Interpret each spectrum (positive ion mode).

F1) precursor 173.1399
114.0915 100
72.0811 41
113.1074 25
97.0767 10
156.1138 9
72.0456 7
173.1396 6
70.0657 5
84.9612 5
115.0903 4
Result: Level 3: related to the [M+H]+ ion of a known compound, C=CC(=O)NCCCCN=C(N)N, with -C (-12.0000 Da). Formula C7H16N4O, [M+H]+. Treat the relationship as a lead only. Observed at 0.3 min.
Annotated peaks: 72.0811 = C4H10N+ loss of C3H7N3O | 113.1074 = C6H13N2+ loss of CH4N2O | 114.0915 = C6H12NO+ loss of CH5N3 | 156.1138 = C7H14N3O+ loss of NH3 | 173.1396 = precursor

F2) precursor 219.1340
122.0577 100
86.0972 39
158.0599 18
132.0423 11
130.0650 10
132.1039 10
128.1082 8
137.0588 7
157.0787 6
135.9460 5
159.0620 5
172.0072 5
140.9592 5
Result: C9H19N2O4+; most likely C9H18N2O4 as [M+H]+. No structure assigned. Class: Carboxylic acids and derivatives. Observed at 0.7 min.
Annotated peaks: 86.0972 = C5H12N+ loss of C4H7NO4 | 130.0650 = C9H8N+ loss of H11NO4

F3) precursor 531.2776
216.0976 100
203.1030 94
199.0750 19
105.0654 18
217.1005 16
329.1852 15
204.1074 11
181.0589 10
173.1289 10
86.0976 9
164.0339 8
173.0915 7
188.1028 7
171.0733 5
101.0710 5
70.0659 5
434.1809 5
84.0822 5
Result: C22H39N6O9+; most likely C22H38N6O9 as [M+H]+. No structure assigned. Class: Polypeptides. Observed at 2.3 min.
Annotated peaks: 70.0659 = C4H8N+ | 101.0710 = C4H9N2O+ | 105.0654 = C3H9N2O2+ | 164.0339 = C8H6NO3+ | 173.0915 = C7H13N2O3+ | 173.1289 = C8H17N2O2+ | 188.1028 = C7H14N3O3+ | 199.0750 = C13H11O2+ | 203.1030 = C8H15N2O4+ | 216.0976 = C8H14N3O4+ | 329.1852 = C19H25N2O3+

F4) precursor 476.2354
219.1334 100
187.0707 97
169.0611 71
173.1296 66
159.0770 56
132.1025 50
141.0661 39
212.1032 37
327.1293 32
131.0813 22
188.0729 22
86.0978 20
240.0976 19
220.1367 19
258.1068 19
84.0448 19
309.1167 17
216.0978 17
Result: C19H34N5O9+; most likely C19H33N5O9 as [M+H]+. No structure assigned. Class: Carboxylic acids and derivatives. Observed at 2.3 min.
Annotated peaks: 84.0448 = C4H6NO+ | 131.0813 = C5H11N2O2+ | 132.1025 = C6H14NO2+ | 141.0661 = C6H9N2O2+ | 159.0770 = C6H11N2O3+ | 169.0611 = C7H9N2O3+ | 173.1296 = C8H17N2O2+ | 212.1032 = C9H14N3O3+ | 216.0978 = C8H14N3O4+ | 219.1334 = C9H19N2O4+ | 240.0976 = C10H14N3O4+ | 327.1293 = C13H19N4O6+ loss of C6H15NO3

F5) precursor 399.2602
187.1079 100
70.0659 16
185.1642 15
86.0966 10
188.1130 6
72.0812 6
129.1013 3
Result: C19H35N4O5+; most likely C19H34N4O5 as [M+H]+. No structure assigned. Class: Polypeptides. Observed at 2.5 min.
Chance of each structure for C19H34N4O5 [M+H]+: CC(C)CC(N)C(=O)NC(C(=O)N1CCCC1C(=O)NC(C)C(=O)O)C(C)C (in silico), p=0.06 | CCC(C)C(N)C(=O)NC(C(=O)N1CCCC1C(=O)NC(C)C(=O)O)C(C)C (in silico), p=0.04 | CCC(C)C(NC(=O)C(N)C(C)C)C(=O)N1CCCC1C(=O)NC(C)C(=O)O (in silico), p=0.04 | none of these, p=0.86
Annotated peaks: 70.0659 = C4H8N+ | 72.0812 = C4H10N+ | 86.0966 = C5H12N+ | 185.1642 = C10H21N2O+ | 187.1079 = C8H15N2O3+

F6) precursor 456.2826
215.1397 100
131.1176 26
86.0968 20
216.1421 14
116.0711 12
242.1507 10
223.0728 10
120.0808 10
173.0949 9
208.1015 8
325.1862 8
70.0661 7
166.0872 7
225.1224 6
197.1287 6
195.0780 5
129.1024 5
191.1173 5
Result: C21H38N5O6+; most likely C21H37N5O6 as [M+H]+. No structure assigned. Class: Polypeptides. Observed at 2.6 min.
Chance of each structure for C21H37N5O6 [M+H]+: CC(C)CC(N)C(=O)NC(CCC(N)=O)C(=O)N1CCCC1C(=O)NC(C(=O)O)C(C)C (in silico), p=0.05 | CCC(C)C(N)C(=O)NC(CCC(N)=O)C(=O)N1CCCC1C(=O)NC(C(=O)O)C(C)C (in silico), p=0.05 | none of these, p=0.90
Annotated peaks: 70.0661 = C4H8N+ | 86.0968 = C5H12N+ | 116.0711 = C5H10NO2+ | 120.0808 = C8H10N+ | 129.1024 = C6H13N2O+ | 131.1176 = C6H15N2O+ | 166.0872 = C9H12NO2+ | 191.1173 = C11H15N2O+ | 197.1287 = C10H17N2O2+ | 215.1397 = C10H19N2O3+ | 242.1507 = C11H20N3O3+ | 325.1862 = C15H25N4O4+ loss of C6H13NO2

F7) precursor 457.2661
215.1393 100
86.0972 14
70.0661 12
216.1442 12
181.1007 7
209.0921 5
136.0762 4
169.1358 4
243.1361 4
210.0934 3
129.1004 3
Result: Composition C21H37N4O7+; not identified further. Class: Polypeptides. Observed at 2.7 min.
Annotated peaks: 70.0661 = C4H8N+ | 86.0972 = C5H12N+ | 136.0762 = C8H10NO+ | 181.1007 = C14H13+ | 209.0921 = C10H13N2O3+ | 215.1393 = C10H19N2O3+

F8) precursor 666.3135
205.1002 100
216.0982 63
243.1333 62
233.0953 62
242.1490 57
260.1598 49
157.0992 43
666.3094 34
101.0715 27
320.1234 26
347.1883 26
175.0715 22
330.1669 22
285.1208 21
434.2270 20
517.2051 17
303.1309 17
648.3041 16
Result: C26H48N7O11S+; most likely C26H47N7O11S as [M+H]+. No structure assigned. Class: Carboxylic acids and derivatives. Observed at 2.8 min.
Annotated peaks: 101.0715 = C4H9N2O+ | 175.0715 = C6H11N2O4+ | 205.1002 = C8H17N2O2S+ | 216.0982 = C8H14N3O4+ | 233.0953 = C9H17N2O3S+ | 242.1490 = C9H18N6O2+• | 303.1309 = C11H19N4O6+ | 648.3041 = C26H46N7O10S+ loss of H2O | 666.3094 = precursor

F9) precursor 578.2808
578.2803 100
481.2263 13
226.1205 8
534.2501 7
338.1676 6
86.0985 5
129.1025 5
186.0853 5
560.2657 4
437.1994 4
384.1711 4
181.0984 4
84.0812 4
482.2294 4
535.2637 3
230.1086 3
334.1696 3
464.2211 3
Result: C25H41N5NaO9+; most likely C25H41N5O9 as [M+Na]+. No structure assigned. Another ion of the same compound would help confirm this. Observed at 2.8 min.
Annotated peaks: 84.0812 = C5H10N+ | 129.1025 = C6H13N2O+ | 186.0853 = C5H13N3NaO3+ | 226.1205 = C13H17NNaO+ | 230.1086 = C18H14+• | 334.1696 = C10H25N5NaO6+ | 338.1676 = C11H24N5O7+ | 384.1711 = C10H27N5NaO9+ loss of C15H14 | 481.2263 = C20H34N4NaO8+ loss of C5H7NO | 578.2803 = precursor

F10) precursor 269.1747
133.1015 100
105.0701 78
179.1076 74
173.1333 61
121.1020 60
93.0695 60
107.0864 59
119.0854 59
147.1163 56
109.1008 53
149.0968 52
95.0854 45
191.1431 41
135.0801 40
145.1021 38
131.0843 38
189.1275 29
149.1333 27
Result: C15H25O4+ fits the precursor and fragments; [M+H]+ of C15H24O4. Structure not assigned. Observed at 2.9 min.
Annotated peaks: 93.0695 = C7H9+ loss of C8H16O4 | 95.0854 = C7H11+ loss of C8H14O4 | 105.0701 = C8H9+ loss of C7H16O4 | 107.0864 = C8H11+ loss of C7H14O4 | 109.1008 = C8H13+ loss of C7H12O4 | 119.0854 = C9H11+ loss of C6H14O4 | 121.1020 = C9H13+ loss of C6H12O4 | 133.1015 = C10H13+ loss of C5H12O4 | 135.0801 = C9H11O+ loss of C6H14O3 | 145.1021 = C11H13+ loss of C4H12O4 | 147.1163 = C11H15+ loss of C4H10O4 | 149.0968 = C10H13O+ loss of C5H12O3 | 149.1333 = C11H17+ loss of C4H8O4 | 173.1333 = C13H17+ loss of C2H8O4 | 179.1076 = C11H15O2+ loss of C4H10O2 | 189.1275 = C13H17O+ loss of C2H8O3 | 191.1431 = C13H19O+ loss of C2H6O3

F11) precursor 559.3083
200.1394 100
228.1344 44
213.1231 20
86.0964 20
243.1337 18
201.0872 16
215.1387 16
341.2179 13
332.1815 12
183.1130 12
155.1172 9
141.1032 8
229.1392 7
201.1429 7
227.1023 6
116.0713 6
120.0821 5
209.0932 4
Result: C24H43N6O9+; most likely C24H42N6O9 as [M+H]+. No structure assigned. Observed at 3.2 min.
Annotated peaks: 86.0964 = C5H12N+ | 116.0713 = C5H10NO2+ | 141.1032 = C7H13N2O+ | 155.1172 = C8H15N2O+ | 183.1130 = C9H15N2O2+ | 200.1394 = C9H18N3O2+ | 201.0872 = C8H13N2O4+ | 209.0932 = C10H13N2O3+ | 213.1231 = C10H17N2O3+ | 215.1387 = C10H19N2O3+ | 227.1023 = C10H15N2O4+ | 228.1344 = C10H18N3O3+ | 243.1337 = C11H19N2O4+ | 332.1815 = C14H26N3O6+

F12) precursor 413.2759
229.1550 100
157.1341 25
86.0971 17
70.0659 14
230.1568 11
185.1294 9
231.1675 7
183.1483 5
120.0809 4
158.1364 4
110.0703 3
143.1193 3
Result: C20H37N4O5+; most likely C20H36N4O5 as [M+H]+. No structure assigned. Class: Polypeptides. Observed at 3.4 min.
Annotated peaks: 70.0659 = C4H8N+ | 86.0971 = C5H12N+ | 120.0809 = C8H10N+ | 157.1341 = C8H17N2O+ | 185.1294 = C9H17N2O2+ | 229.1550 = C11H21N2O3+ loss of C9H16N2O2

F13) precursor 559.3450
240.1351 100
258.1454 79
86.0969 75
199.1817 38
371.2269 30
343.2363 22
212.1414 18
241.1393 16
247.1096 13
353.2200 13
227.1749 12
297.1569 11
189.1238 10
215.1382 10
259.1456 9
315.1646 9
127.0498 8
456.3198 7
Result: C25H47N6O8+; most likely C25H46N6O8 as [M+H]+. No structure assigned. Observed at 3.5 min.
Annotated peaks: 86.0969 = C5H12N+ | 127.0498 = C5H7N2O2+ | 189.1238 = C8H17N2O3+ | 199.1817 = C11H23N2O+ | 227.1749 = C12H23N2O2+ | 240.1351 = C11H18N3O3+ | 258.1454 = C11H20N3O4+ | 259.1456 = C15H19N2O2+ | 297.1569 = C13H21N4O4+ | 456.3198 = C22H42N5O5+ loss of C3H5NO3

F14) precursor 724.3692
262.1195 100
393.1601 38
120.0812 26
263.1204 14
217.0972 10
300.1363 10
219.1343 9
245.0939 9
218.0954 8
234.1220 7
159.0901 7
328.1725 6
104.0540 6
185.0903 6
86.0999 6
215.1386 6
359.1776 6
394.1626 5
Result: C33H54N7O9S+; most likely C33H53N7O9S as [M+H]+. No structure assigned. Class: Carboxylic acids and derivatives. Observed at 3.9 min.
Annotated peaks: 104.0540 = C4H10NS+ | 120.0812 = C8H10N+ | 215.1386 = C10H19N2O3+ | 217.0972 = C12H13N2O2+ | 218.0954 = C8H16N3O2S+ | 219.1343 = C9H19N2O4+ | 262.1195 = C13H16N3O3+ | 359.1776 = C11H27N4O9+

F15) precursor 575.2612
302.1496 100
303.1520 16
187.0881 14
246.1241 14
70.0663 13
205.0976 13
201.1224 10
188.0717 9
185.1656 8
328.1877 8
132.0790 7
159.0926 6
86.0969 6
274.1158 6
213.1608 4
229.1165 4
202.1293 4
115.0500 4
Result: C30H35N6O6+; most likely C30H34N6O6 as [M+H]+. No structure assigned. Class: Polypeptides. Observed at 3.9 min.
Chance of each structure for C30H34N6O6 [M+H]+: NC(CO)C(=O)NC(Cc1c[nH]c2ccccc12)C(=O)N1CCCC1C(=O)NC(Cc1c[nH]c2ccccc12)C(=O)O (in silico), p=0.18 | NC(Cc1c[nH]c2ccccc12)C(=O)NC(CO)C(=O)N1CCCC1C(=O)NC(Cc1c[nH]c2ccccc12)C(=O)O (in silico), p=0.05 | none of these, p=0.77
Annotated peaks: 86.0969 = C5H12N+ | 159.0926 = C10H11N2+ | 185.1656 = C10H21N2O+ | 188.0717 = C11H10NO2+ | 205.0976 = C11H13N2O2+ | 213.1608 = C11H21N2O2+ | 246.1241 = C13H16N3O2+ | 274.1158 = C9H16N5O5+ | 302.1496 = C16H20N3O3+ | 328.1877 = C15H26N3O5+

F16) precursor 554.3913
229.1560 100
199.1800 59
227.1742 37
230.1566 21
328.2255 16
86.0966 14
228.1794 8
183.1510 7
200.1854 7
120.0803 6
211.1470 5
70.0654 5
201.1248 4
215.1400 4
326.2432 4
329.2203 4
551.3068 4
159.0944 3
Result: C28H52N5O6+; most likely C28H51N5O6 as [M+H]+. No structure assigned. Class: Polypeptides. Observed at 3.9 min.
Annotated peaks: 70.0654 = C4H8N+ | 86.0966 = C5H12N+ | 120.0803 = C8H10N+ | 199.1800 = C11H23N2O+ | 215.1400 = C10H19N2O3+ | 229.1560 = C11H21N2O3+

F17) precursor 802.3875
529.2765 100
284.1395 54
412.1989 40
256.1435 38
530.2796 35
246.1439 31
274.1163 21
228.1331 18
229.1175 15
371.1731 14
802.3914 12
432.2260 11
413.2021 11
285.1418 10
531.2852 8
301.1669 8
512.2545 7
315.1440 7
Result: C40H52N9O9+; most likely C40H51N9O9 as [M+H]+. No structure assigned. Class: Carboxylic acids and derivatives. Observed at 4.1 min.
Chance of each structure for C40H51N9O9 [M+H]+: CC(C)C(NC(=O)C(CCC(N)=O)NC(=O)C(Cc1c[nH]c2ccccc12)NC(=O)C1CCCN1C(=O)C(Cc1c[nH]c2ccccc12)NC(=O)C(N)CO)C(=O)O (in silico), p=0.18 | none of these, p=0.82
Annotated peaks: 228.1331 = C8H16N6O2+• | 229.1175 = C8H15N5O3+• | 256.1435 = C13H16N6+• | 274.1163 = C10H12N9O+ | 284.1395 = C16H18N3O2+ | 301.1669 = C16H21N4O2+ | 315.1440 = C15H23O7+ | 802.3914 = precursor

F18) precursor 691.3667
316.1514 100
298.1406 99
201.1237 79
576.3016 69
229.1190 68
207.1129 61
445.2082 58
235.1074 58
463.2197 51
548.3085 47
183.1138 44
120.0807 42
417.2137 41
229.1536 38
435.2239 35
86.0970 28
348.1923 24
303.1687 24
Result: C33H51N6O10+; most likely C33H50N6O10 as [M+H]+. No structure assigned. Class: Polypeptides. Observed at 4.1 min.
Annotated peaks: 86.0970 = C5H12N+ | 120.0807 = C8H10N+ | 183.1138 = C9H15N2O2+ | 201.1237 = C9H17N2O3+ | 207.1129 = C11H15N2O2+ | 235.1074 = C12H15N2O3+ | 298.1406 = C13H20N3O5+ | 316.1514 = C13H22N3O6+ | 348.1923 = C18H26N3O4+ | 463.2197 = C22H31N4O7+ | 548.3085 = C27H42N5O7+ loss of C6H9NO3 | 576.3016 = C28H42N5O8+ loss of C5H9NO2

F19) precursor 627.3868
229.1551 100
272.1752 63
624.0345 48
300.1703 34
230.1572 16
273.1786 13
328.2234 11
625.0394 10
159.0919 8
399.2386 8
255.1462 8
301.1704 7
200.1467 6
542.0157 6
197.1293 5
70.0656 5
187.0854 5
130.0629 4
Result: C33H51N6O6+; most likely C33H50N6O6 as [M+H]+. No structure assigned. Class: Polypeptides. Observed at 4.3 min.
Annotated peaks: 70.0656 = C4H8N+ | 159.0919 = C10H11N2+ | 197.1293 = C10H17N2O2+ | 229.1551 = C11H21N2O3+ | 255.1462 = C11H19N4O3+ | 272.1752 = C16H22N3O+ | 300.1703 = C17H22N3O2+ | 301.1704 = C21H21N2+ | 328.2234 = C16H30N3O4+ | 399.2386 = C22H31N4O3+

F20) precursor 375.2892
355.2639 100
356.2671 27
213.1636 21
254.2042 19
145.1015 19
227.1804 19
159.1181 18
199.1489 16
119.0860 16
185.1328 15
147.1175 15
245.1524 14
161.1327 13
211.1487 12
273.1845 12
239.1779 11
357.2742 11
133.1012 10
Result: Level 3: related to the [M+H-2H2O]+ ion of cholic acid, CC(CCC(=O)O)C1CCC2C3C(O)CC4CC(O)CCC4(C)C3CC(O)C12C, with +H2 (+2.0157 Da). Ion formula C24H39O3+. Probably two more hydrogens (a reduced form); the site is not known. The link is tentative. Observed at 5.3 min.
Annotated peaks: 119.0860 = C9H11+ | 133.1012 = C10H13+ | 145.1015 = C11H13+ | 147.1175 = C11H15+ | 161.1327 = C12H17+ | 185.1328 = C14H17+ loss of C10H22O3 | 199.1489 = C15H19+ loss of C9H20O3 | 213.1636 = C16H21+ loss of C8H18O3 | 227.1804 = C17H23+ loss of C7H16O3 | 254.2042 = C19H26+• | 273.1845 = C18H25O2+ loss of C6H14O

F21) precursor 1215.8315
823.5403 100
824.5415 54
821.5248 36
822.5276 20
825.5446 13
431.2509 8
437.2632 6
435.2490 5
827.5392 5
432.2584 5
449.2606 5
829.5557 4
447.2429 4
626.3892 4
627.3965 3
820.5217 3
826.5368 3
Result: Unknown. Observed at 6.1 min.

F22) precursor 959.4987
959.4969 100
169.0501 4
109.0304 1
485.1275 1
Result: C49H76NaO17+; most likely C49H76O17 as [M+Na]+. No structure assigned. Another ion of the same compound would help confirm this. Observed at 6.6 min.
Annotated peaks: 169.0501 = C8H9O4+ | 485.1275 = C19H26NaO13+ | 959.4969 = precursor

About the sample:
Source: Acinonyx jubatus
Mass spectrometer: maXis
Study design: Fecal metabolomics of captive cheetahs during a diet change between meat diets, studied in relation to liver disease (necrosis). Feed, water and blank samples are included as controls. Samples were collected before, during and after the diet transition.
Method: C18 positive ESI maXis
Material: feces
Health: healthy
Treatment: original diet (Special Beef)
Data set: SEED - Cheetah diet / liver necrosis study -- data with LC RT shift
